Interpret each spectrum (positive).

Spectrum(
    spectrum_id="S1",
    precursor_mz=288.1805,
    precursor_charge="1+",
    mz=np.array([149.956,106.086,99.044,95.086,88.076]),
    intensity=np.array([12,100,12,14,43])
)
Composition C14H26NO5+; not identified further. Confidence 0.93. Retention time: 1.6 min. CE 30.
Fragment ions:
- 106.086 C4H12NO2+ (C10H14O3 lost)
- 99.044 C5H7O2+ (C9H19NO3 lost)
- 88.076 C4H10NO+
Chance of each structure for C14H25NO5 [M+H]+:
- 4% O=C(CC1(C(=O)O)CCCCCC1)N(CCO)CCO
- 4% COCC(CO)NC(=O)CC1(CC(=O)O)CCCCC1
- 3% CC(CO)(CO)NC(=O)CC1(CC(=O)O)CCCCC1
- 3% CC(O)(CO)CNC(=O)CC1(C(=O)O)CCCCCC1
- 86% none of these

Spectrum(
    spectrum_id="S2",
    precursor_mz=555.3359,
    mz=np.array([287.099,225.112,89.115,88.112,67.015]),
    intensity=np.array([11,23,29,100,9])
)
Not annotated. Retention time: 1.6 min. CE 30.

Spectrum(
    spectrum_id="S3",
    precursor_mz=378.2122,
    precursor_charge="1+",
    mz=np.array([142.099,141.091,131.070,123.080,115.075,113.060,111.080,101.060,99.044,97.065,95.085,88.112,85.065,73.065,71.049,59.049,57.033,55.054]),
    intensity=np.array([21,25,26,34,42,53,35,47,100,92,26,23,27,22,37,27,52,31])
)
Composition C17H32NO8+; not identified further. Confidence 0.91. Retention time: 1.6 min. CE 30.
Fragment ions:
- 141.091 C8H13O2+
- 131.070 C6H11O3+
- 123.080 C8H11O+
- 115.075 C6H11O2+
- 113.060 C6H9O2+
- 111.080 C7H11O+
- 101.060 C5H9O2+
- 99.044 C5H7O2+
- 97.065 C6H9O+
- 95.085 C7H11+
- 85.065 C5H9O+
- 73.065 C4H9O+
- 71.049 C4H7O+
- 59.049 C3H7O+
- 57.033 C3H5O+
- 55.054 C4H7+

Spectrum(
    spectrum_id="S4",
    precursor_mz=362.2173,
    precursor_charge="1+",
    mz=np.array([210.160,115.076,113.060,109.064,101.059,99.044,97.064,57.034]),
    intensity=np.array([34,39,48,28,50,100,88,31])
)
Composition C17H32NO7+; not identified further. Confidence 0.97. Retention time: 1.6 min. CE 30.
Fragment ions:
- 115.076 C6H11O2+
- 113.060 C6H9O2+
- 109.064 C7H9O+
- 101.059 C5H9O2+
- 99.044 C5H7O2+
- 97.064 C6H9O+
- 57.034 C3H5O+

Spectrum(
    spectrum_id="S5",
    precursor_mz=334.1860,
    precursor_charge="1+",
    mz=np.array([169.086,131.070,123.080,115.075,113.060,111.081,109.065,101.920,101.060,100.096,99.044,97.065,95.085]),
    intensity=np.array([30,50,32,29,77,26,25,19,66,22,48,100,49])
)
Composition C15H28NO7+; not identified further. Confidence 0.97. Retention time: 1.6 min. CE 30.
Fragment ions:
- 169.086 C9H13O3+ (C6H15NO4 lost)
- 131.070 C6H11O3+
- 123.080 C8H11O+
- 115.075 C6H11O2+
- 113.060 C6H9O2+
- 111.081 C7H11O+
- 109.065 C7H9O+
- 101.060 C5H9O2+
- 99.044 C5H7O2+
- 97.065 C6H9O+
- 95.085 C7H11+

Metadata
Acquired on: Thermo Orbitrap ID-X Tribrid
Run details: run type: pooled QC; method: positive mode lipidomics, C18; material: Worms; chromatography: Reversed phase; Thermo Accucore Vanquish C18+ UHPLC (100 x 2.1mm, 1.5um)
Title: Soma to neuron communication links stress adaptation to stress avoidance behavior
